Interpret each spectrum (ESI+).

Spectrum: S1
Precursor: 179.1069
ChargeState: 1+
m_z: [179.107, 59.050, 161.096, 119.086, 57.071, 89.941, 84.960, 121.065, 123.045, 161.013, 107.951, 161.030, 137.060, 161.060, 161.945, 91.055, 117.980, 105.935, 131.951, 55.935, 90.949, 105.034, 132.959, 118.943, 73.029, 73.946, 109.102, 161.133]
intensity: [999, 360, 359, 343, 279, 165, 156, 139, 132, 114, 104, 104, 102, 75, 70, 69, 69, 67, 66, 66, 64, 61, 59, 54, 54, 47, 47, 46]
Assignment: Ion C11H15O2+, likely [M+H]+ of C11H14O2; structure open. Confidence 0.94. Observed at 381 s.
Annotated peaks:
179.107: precursor
161.096: C11H13O+ (H2O lost)
137.060: C8H9O2+ (C3H6 lost)
123.045: C7H7O2+ (C4H8 lost)
121.065: C8H9O+ (C3H6O lost)
119.086: C9H11+ (C2H4O2 lost)
109.102: C8H13+ (C3H2O2 lost)
105.034: C7H5O+ (C4H10O lost)
91.055: C7H7+ (C4H8O2 lost)
73.029: C3H5O2+
59.050: C3H7O+
57.071: C4H9+
Structure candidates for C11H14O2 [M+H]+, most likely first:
4-tert-Butylbenzoic acid, CC(C)(C)c1ccc(C(=O)O)cc1 10%
1-[4-(2-hydroxypropan-2-yl)phenyl]ethanone, CC(=O)c1ccc(C(C)(C)O)cc1 3%
2-tert-butylbenzoic acid, CC(C)(C)c1ccccc1C(=O)O 3%
other 84%

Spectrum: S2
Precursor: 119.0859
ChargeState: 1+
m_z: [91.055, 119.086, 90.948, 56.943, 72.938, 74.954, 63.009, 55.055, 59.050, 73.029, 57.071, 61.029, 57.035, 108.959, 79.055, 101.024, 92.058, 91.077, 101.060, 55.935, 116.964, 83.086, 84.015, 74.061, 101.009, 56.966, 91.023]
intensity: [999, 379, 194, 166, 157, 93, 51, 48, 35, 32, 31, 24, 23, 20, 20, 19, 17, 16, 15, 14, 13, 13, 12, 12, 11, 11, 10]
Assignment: Composition C9H11+; not identified further. Possibly formed in the source. Confidence 0.98. Observed at 382 s.
Annotated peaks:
119.086: precursor
91.055: C7H7+ (C2H4 lost)
55.055: C4H7+ (C5H4 lost)

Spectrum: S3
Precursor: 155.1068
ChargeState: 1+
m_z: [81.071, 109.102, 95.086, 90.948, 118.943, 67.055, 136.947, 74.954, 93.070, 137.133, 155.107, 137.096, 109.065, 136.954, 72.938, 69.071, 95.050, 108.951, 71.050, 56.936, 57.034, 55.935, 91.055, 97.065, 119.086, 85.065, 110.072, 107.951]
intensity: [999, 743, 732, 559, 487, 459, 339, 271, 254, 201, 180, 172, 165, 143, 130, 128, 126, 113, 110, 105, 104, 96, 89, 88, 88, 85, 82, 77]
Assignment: Composition C9H15O2+; not identified further. Confidence 0.99. Observed at 382 s.
Annotated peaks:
155.107: precursor
137.096: C9H13O+ (H2O lost)
119.086: C9H11+ (2 H2O lost)
109.102: C8H13+ (CH2O2 lost)
109.065: C7H9O+ (C2H6O lost)
97.065: C6H9O+ (C3H6O lost)
95.086: C7H11+ (C2H4O2 lost)
95.050: C6H7O+ (C3H8O lost)
93.070: C7H9+ (C2H6O2 lost)
91.055: C7H7+ (C2H8O2 lost)
85.065: C5H9O+ (C4H6O lost)
81.071: C6H9+ (C3H6O2 lost)
71.050: C4H7O+ (C5H8O lost)
69.071: C5H9+ (C4H6O2 lost)
67.055: C5H7+ (C4H8O2 lost)
57.034: C3H5O+ (C6H10O lost)

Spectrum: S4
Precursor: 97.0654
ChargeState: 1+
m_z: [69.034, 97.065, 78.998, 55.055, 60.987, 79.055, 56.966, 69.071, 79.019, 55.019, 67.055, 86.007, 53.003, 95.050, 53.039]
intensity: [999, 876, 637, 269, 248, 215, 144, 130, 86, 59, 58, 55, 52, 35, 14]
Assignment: Composition C6H9O+; not identified further. Confidence 1.00. Observed at 386 s.
Annotated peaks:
97.065: precursor
79.055: C6H7+ (H2O lost)
69.071: C5H9+ (CO lost)
69.034: C4H5O+ (C2H4 lost)
67.055: C5H7+ (CH2O lost)
55.055: C4H7+ (C2H2O lost)
55.019: C3H3O+ (C3H6 lost)
53.003: C3HO+ (C3H8 lost)

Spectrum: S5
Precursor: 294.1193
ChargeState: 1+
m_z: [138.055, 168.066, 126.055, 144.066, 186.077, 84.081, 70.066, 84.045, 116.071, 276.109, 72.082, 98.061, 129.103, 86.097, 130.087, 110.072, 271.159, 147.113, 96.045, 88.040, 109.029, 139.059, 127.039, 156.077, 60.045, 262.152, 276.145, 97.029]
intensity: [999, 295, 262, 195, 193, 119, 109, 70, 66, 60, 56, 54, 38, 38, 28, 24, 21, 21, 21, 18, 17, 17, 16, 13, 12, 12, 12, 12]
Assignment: C11H19NO8, seen as [M+H]+. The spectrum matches N-Acetylmuramic Acid, CC(O)=NC1C(O)OC(CO)C(O)C1OC(C)C(=O)O (MSI level 2). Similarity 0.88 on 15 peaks. Observed at 404 s.
Annotated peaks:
276.109: C11H18NO7+ (H2O lost)
186.077: C8H12NO4+
168.066: C8H10NO3+
144.066: C6H10NO3+
138.055: C7H8NO2+
127.039: C6H7O3+
126.055: C6H8NO2+
109.029: C6H5O2+
98.061: C5H8NO+
97.029: C5H5O2+
96.045: C5H6NO+
84.045: C4H6NO+
60.045: C2H6NO+

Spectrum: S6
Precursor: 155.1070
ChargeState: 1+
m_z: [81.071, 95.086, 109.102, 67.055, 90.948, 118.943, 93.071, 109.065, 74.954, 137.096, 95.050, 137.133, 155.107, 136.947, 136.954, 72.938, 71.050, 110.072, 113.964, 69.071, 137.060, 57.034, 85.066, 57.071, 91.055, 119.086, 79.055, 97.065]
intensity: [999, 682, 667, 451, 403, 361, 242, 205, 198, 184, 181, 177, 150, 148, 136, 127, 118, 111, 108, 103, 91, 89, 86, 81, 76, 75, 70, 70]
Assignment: Composition C9H15O2+; not identified further. Confidence 0.99. Observed at 414 s.
Annotated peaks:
155.107: precursor
137.096: C9H13O+ (H2O lost)
119.086: C9H11+ (2 H2O lost)
109.102: C8H13+ (CH2O2 lost)
109.065: C7H9O+ (C2H6O lost)
97.065: C6H9O+ (C3H6O lost)
95.086: C7H11+ (C2H4O2 lost)
95.050: C6H7O+ (C3H8O lost)
93.071: C7H9+ (C2H6O2 lost)
91.055: C7H7+ (C2H8O2 lost)
85.066: C5H9O+ (C4H6O lost)
81.071: C6H9+ (C3H6O2 lost)
79.055: C6H7+ (C3H8O2 lost)
71.050: C4H7O+ (C5H8O lost)
69.071: C5H9+ (C4H6O2 lost)
67.055: C5H7+ (C4H8O2 lost)
57.071: C4H9+ (C5H6O2 lost)
57.034: C3H5O+ (C6H10O lost)

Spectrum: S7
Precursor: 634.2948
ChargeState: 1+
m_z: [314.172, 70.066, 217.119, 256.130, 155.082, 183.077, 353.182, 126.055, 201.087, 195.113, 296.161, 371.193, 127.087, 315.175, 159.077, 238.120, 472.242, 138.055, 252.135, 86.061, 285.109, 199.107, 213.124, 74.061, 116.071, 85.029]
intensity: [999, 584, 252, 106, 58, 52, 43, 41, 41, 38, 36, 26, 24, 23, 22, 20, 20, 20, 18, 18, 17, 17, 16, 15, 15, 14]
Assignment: Not annotated. Observed at 424 s.

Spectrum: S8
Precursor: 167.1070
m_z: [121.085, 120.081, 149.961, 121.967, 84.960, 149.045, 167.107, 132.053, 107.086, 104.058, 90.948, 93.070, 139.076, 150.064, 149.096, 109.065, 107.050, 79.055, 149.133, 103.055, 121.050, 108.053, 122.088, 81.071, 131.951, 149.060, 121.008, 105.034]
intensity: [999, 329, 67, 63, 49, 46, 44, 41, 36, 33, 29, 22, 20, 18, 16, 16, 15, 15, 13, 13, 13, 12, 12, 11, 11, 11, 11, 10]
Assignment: Not annotated. Observed at 426 s.

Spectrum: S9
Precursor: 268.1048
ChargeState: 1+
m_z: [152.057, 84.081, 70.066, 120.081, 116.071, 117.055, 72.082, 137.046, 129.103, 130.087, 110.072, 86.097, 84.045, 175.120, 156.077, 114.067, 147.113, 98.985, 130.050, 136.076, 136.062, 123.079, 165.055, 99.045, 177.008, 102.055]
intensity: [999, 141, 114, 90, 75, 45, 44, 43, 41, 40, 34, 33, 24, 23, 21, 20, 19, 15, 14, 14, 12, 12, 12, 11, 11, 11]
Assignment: Ion C10H14N5O4+, likely [M+H]+ of C10H13N5O4; structure open. Confidence 0.94. Observed at 428 s.
Annotated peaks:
152.057: C5H6N5O+
137.046: C5H5N4O+
120.081: C8H10N+
117.055: C5H9O3+
116.071: C5H10NO2+
84.081: C5H10N+
72.082: C4H10N+
70.066: C4H8N+
Structure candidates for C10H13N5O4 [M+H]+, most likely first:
2'-Deoxyguanosine, N=c1nc(O)c2ncn(C3CC(O)C(CO)O3)c2[nH]1 10%
O=c1[nH]c(NC2CC(O)C(CO)O2)nc2nc[nH]c12 4%
other 86%

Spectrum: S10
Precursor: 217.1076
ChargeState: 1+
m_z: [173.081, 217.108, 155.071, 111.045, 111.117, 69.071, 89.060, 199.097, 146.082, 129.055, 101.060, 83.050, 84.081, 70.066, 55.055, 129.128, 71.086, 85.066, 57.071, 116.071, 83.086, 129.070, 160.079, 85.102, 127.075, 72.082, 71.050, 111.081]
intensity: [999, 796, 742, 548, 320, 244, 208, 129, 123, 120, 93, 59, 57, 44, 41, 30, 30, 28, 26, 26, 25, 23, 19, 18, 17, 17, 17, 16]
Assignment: Ion formula probably C10H17O5+. Confidence 0.82. Observed at 434 s.
Annotated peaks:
217.108: precursor
199.097: C10H15O4+ (H2O lost)
173.081: C8H13O4+ (C2H4O lost)
155.071: C8H11O3+ (C2H6O2 lost)
129.055: C6H9O3+ (C4H8O2 lost)
111.117: C8H15+
111.045: C6H7O2+
101.060: C5H9O2+
89.060: C4H9O2+
83.050: C5H7O+
69.071: C5H9+
55.055: C4H7+

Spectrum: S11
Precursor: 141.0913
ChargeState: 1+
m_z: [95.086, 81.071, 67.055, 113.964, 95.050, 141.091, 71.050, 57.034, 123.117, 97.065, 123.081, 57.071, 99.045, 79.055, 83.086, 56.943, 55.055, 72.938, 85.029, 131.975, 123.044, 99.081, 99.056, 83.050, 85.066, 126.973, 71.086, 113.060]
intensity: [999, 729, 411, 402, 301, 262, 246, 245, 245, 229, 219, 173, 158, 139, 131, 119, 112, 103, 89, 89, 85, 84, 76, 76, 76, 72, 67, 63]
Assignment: Ion C8H13O2+, likely [M+H]+ of C8H12O2; structure open. Confidence 0.86. Observed at 436 s.
Annotated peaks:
141.091: precursor
123.081: C8H11O+ (H2O lost)
113.060: C6H9O2+ (C2H4 lost)
99.081: C6H11O+ (C2H2O lost)
99.045: C5H7O2+ (C3H6 lost)
97.065: C6H9O+ (C2H4O lost)
95.086: C7H11+ (CH2O2 lost)
95.050: C6H7O+ (C2H6O lost)
85.066: C5H9O+ (C3H4O lost)
85.029: C4H5O2+ (C4H8 lost)
83.086: C6H11+ (C2H2O2 lost)
83.050: C5H7O+ (C3H6O lost)
81.071: C6H9+ (C2H4O2 lost)
79.055: C6H7+ (C2H6O2 lost)
71.086: C5H11+ (C3H2O2 lost)
71.050: C4H7O+ (C4H6O lost)
67.055: C5H7+ (C3H6O2 lost)
57.071: C4H9+ (C4H4O2 lost)
57.034: C3H5O+ (C5H8O lost)
55.055: C4H7+ (C4H6O2 lost)

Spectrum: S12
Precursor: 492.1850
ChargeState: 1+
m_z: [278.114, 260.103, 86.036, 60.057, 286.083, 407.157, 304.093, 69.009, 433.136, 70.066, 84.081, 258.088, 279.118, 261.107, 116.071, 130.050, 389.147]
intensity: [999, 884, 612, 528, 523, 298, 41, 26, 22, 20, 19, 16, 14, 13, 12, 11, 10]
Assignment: No annotation. Observed at 439 s.

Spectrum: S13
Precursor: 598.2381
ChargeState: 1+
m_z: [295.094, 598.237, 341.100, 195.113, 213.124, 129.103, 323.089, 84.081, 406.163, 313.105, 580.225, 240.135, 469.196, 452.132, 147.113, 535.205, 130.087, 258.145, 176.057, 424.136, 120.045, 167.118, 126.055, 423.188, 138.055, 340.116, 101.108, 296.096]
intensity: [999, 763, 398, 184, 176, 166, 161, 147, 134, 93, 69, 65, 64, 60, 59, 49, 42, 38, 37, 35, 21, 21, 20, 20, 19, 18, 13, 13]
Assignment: Ion C26H32N9O8+, likely [M+H]+ of C26H31N9O8; structure open. Confidence 0.98. Observed at 446 s.
Annotated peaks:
598.237: precursor
535.205: C25H27N8O6+ (CH5NO2 lost)
469.196: C21H25N8O5+
452.132: C20H18N7O6+
240.135: C11H18N3O3+
213.124: C10H17N2O3+
195.113: C10H15N2O2+
147.113: C6H15N2O2+
130.087: C6H12NO2+
129.103: C6H13N2O+
84.081: C5H10N+
Structure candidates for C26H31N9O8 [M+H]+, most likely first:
NCCCCC(NC(=O)CCC(NC(=O)c1ccc(N(C=O)Cc2cnc3nc(N)[nH]c(=O)c3n2)cc1)C(=O)O)C(=O)O (in silico) 9%
Nc1nc2ncc(CN(C=O)c3ccc(C(=O)NC(CCC(=O)NCCCCC(N)C(=O)O)C(=O)O)cc3)nc2c(=O)[nH]1 (in silico) 3%
other 88%

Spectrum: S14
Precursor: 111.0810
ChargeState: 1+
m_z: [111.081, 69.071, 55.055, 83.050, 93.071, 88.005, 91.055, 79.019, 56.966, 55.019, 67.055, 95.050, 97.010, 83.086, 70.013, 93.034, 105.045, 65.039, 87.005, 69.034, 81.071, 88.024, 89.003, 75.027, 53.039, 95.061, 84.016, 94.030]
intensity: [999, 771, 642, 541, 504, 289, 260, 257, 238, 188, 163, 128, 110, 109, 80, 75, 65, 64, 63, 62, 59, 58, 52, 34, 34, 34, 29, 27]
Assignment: Composition C7H11O+; not identified further. Confidence 0.99. Observed at 447 s.
Annotated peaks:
111.081: precursor
95.050: C6H7O+ (CH4 lost)
93.071: C7H9+ (H2O lost)
83.086: C6H11+ (CO lost)
83.050: C5H7O+ (C2H4 lost)
81.071: C6H9+ (CH2O lost)
69.071: C5H9+ (C2H2O lost)
69.034: C4H5O+ (C3H6 lost)
67.055: C5H7+ (C2H4O lost)
65.039: C5H5+ (C2H6O lost)
55.055: C4H7+ (C3H4O lost)
55.019: C3H3O+ (C4H8 lost)
53.039: C4H5+ (C3H6O lost)

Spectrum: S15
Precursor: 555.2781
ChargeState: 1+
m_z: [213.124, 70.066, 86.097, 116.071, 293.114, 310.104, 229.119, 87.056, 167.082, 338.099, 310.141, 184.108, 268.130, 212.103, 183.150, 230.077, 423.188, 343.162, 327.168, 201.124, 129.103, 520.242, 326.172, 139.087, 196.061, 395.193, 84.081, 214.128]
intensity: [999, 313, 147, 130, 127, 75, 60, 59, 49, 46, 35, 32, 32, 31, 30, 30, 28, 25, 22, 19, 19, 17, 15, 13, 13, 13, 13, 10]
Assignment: Ion C24H39N6O9+, likely [M+H]+ of C24H38N6O9; structure open. Confidence 1.00. Observed at 451 s.
Annotated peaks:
338.099: C14H16N3O7+
310.104: C13H16N3O6+
293.114: C14H17N2O5+
229.119: C10H17N2O4+
213.124: C10H17N2O3+
167.082: C8H11N2O2+
116.071: C5H10NO2+
87.056: C3H7N2O+
86.097: C5H12N+
70.066: C4H8N+

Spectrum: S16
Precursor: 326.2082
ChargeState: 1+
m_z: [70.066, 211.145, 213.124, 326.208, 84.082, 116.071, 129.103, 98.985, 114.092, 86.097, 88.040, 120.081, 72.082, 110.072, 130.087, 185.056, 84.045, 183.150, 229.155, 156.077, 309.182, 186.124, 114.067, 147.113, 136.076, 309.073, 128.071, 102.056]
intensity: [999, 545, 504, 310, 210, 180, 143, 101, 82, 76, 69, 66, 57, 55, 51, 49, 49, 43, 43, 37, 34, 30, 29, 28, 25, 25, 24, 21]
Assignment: Ion C16H28N3O4+, likely [M+H]+ of C16H27N3O4; structure open. Class: Polypeptides. Confidence 0.95. Observed at 451 s.
Annotated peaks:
326.208: precursor
229.155: C11H21N2O3+ (C5H7NO lost)
213.124: C10H17N2O3+
211.145: C11H19N2O2+
185.056: C7H9N2O4+
183.150: C10H19N2O+
130.087: C6H12NO2+
129.103: C6H13N2O+
120.081: C8H10N+
116.071: C5H10NO2+
114.092: C6H12NO+
110.072: C5H8N3+
88.040: C3H6NO2+
86.097: C5H12N+
84.082: C5H10N+
84.045: C4H6NO+
72.082: C4H10N+
70.066: C4H8N+
Structure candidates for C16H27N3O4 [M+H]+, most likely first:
Ile-Pro-Pro, CCC(C)C(N)C(=O)N1CCCC1C(=O)N1CCCC1C(=O)O 55%
Leu-Pro-Pro, CC(C)CC(N)C(=O)N1CCCC1C(=O)N1CCCC1C(=O)O 13%
other 32%

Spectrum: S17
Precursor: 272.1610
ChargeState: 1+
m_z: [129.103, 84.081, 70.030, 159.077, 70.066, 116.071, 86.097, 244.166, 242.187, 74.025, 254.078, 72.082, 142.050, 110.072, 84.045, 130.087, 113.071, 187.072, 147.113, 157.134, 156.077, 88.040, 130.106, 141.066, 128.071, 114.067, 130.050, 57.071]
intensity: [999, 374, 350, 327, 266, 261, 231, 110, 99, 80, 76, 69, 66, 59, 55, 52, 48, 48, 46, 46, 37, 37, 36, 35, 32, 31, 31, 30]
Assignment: Ion C12H22N3O4+, likely [M+H]+ of C12H21N3O4; structure open. Confidence 0.88. Observed at 455 s.
Annotated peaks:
244.166: C11H22N3O3+ (CO lost)
187.072: C7H11N2O4+ (C5H11N lost)
159.077: C6H11N2O3+
157.134: C8H17N2O+
147.113: C6H15N2O2+
142.050: C6H8NO3+
130.087: C6H12NO2+
129.103: C6H13N2O+
116.071: C5H10NO2+
113.071: C5H9N2O+
110.072: C5H8N3+
86.097: C5H12N+
84.081: C5H10N+
84.045: C4H6NO+
74.025: C2H4NO2+
72.082: C4H10N+
70.066: C4H8N+
70.030: C3H4NO+

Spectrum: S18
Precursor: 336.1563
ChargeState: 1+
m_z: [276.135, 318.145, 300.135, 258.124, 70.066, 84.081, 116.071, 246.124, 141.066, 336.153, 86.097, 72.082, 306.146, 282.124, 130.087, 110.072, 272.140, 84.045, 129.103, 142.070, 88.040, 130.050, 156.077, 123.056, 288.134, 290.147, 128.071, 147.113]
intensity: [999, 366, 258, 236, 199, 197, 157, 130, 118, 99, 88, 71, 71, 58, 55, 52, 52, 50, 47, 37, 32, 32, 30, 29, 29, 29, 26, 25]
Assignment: Formula only (level 4): C16H21N3O5, [M+H]+. Observed at 457 s.
Annotated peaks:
336.153: precursor
318.145: C16H20N3O4+ (H2O lost)
306.146: C15H20N3O4+ (CH2O lost)
300.135: C16H18N3O3+ (2 H2O lost)
282.124: C16H16N3O2+ (3 H2O lost)
276.135: C14H18N3O3+ (C2H4O2 lost)
272.140: C15H18N3O2+ (CH2O2 + H2O lost)
258.124: C14H16N3O2+ (C2H6O3 lost)
246.124: C13H16N3O2+ (C3H6O3 lost)
141.066: C6H9N2O2+
130.087: C6H12NO2+
129.103: C6H13N2O+
116.071: C5H10NO2+
110.072: C5H8N3+
86.097: C5H12N+
84.081: C5H10N+
84.045: C4H6NO+
72.082: C4H10N+
70.066: C4H8N+

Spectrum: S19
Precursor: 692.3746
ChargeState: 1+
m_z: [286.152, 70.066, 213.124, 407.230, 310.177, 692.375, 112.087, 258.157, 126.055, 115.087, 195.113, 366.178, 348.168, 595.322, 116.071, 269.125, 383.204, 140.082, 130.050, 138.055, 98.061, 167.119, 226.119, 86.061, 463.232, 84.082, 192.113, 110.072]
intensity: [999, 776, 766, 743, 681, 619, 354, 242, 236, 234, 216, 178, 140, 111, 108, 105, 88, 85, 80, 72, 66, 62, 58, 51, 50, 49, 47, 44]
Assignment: Ion C31H50N9O9+, likely [M+H]+ of C31H49N9O9; structure open. Confidence 0.97. Observed at 463 s.
Annotated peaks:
692.375: precursor
595.322: C26H43N8O8+ (C5H7NO lost)
310.177: C15H24N3O4+
258.157: C10H20N5O3+
226.119: C10H16N3O3+
213.124: C10H17N2O3+
195.113: C10H15N2O2+
167.119: C9H15N2O+
140.082: C6H10N3O+
138.055: C7H8NO2+
130.050: C5H8NO3+
126.055: C6H8NO2+
116.071: C5H10NO2+
115.087: C5H11N2O+
112.087: C5H10N3+
110.072: C5H8N3+
98.061: C5H8NO+
86.061: C4H8NO+
84.082: C5H10N+
70.066: C4H8N+

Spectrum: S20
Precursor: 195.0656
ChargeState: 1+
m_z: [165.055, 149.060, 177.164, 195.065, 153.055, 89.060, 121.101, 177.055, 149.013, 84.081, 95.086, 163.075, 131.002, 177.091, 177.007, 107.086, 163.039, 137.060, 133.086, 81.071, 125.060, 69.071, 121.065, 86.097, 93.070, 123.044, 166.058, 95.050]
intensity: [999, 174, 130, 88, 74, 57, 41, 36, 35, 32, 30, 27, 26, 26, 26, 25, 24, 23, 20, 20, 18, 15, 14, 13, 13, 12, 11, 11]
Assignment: Composition C10H11O4+; not identified further. Confidence 1.00. Observed at 466 s.
Annotated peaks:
195.065: precursor
165.055: C9H9O3+ (CH2O lost)
153.055: C8H9O3+ (C2H2O lost)
149.060: C9H9O2+ (CH2O2 lost)

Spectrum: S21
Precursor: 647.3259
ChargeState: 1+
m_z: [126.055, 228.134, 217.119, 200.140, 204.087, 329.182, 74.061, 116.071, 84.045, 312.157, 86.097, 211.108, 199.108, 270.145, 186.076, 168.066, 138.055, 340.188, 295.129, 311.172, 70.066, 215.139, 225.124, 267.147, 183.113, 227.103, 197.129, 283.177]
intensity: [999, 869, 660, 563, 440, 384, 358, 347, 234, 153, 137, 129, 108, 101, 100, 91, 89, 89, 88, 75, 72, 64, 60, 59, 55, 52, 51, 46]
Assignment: Composition C27H47N6O12+; not identified further. Confidence 1.00. Observed at 475 s.
Annotated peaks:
340.188: C16H26N3O5+
312.157: C14H22N3O5+
295.129: C14H19N2O5+
270.145: C12H20N3O4+
267.147: C12H19N4O3+
228.134: C10H18N3O3+
227.103: C10H15N2O4+
225.124: C11H17N2O3+
217.119: C9H17N2O4+
215.139: C10H19N2O3+
211.108: C10H15N2O3+
204.087: C8H14NO5+
200.140: C9H18N3O2+
199.108: C9H15N2O3+
197.129: C10H17N2O2+
186.076: C8H12NO4+
183.113: C9H15N2O2+
168.066: C8H10NO3+
138.055: C7H8NO2+
126.055: C6H8NO2+
116.071: C5H10NO2+
86.097: C5H12N+
84.045: C4H6NO+
74.061: C3H8NO+
70.066: C4H8N+

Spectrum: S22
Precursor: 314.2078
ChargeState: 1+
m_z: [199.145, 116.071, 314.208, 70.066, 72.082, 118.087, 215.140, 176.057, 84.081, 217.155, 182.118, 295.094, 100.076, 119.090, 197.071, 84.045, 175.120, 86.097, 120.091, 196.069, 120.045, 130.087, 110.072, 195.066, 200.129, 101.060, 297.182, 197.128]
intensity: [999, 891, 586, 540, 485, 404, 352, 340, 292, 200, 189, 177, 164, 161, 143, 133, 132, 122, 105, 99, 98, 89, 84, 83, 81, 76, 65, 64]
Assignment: Ion C15H28N3O4+, likely [M+H]+ of C15H27N3O4; structure open. Confidence 0.97. Observed at 476 s.
Annotated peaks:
314.208: precursor
297.182: C15H25N2O4+ (NH3 lost)
217.155: C10H21N2O3+ (C5H7NO lost)
215.140: C10H19N2O3+ (C5H9NO lost)
200.129: C10H18NO3+
199.145: C10H19N2O2+
197.128: C10H17N2O2+
182.118: C10H16NO2+
130.087: C6H12NO2+
120.045: C7H6NO+
118.087: C5H12NO2+
116.071: C5H10NO2+
110.072: C5H8N3+
101.060: C5H9O2+
100.076: C5H10NO+
86.097: C5H12N+
84.081: C5H10N+
84.045: C4H6NO+
72.082: C4H10N+
70.066: C4H8N+

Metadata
Species: Mus musculus
Acquired on: Q-Exactive
Study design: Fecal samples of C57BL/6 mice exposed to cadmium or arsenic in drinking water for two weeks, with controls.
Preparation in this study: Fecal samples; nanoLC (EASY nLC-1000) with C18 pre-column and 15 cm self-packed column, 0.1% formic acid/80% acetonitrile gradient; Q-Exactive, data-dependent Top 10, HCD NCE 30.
Strain: C57BL/6
Method: nanoLC Q-Exactive positive DDA
Time: 2 weeks exposure
Medium: drinking water
Material: feces
Project: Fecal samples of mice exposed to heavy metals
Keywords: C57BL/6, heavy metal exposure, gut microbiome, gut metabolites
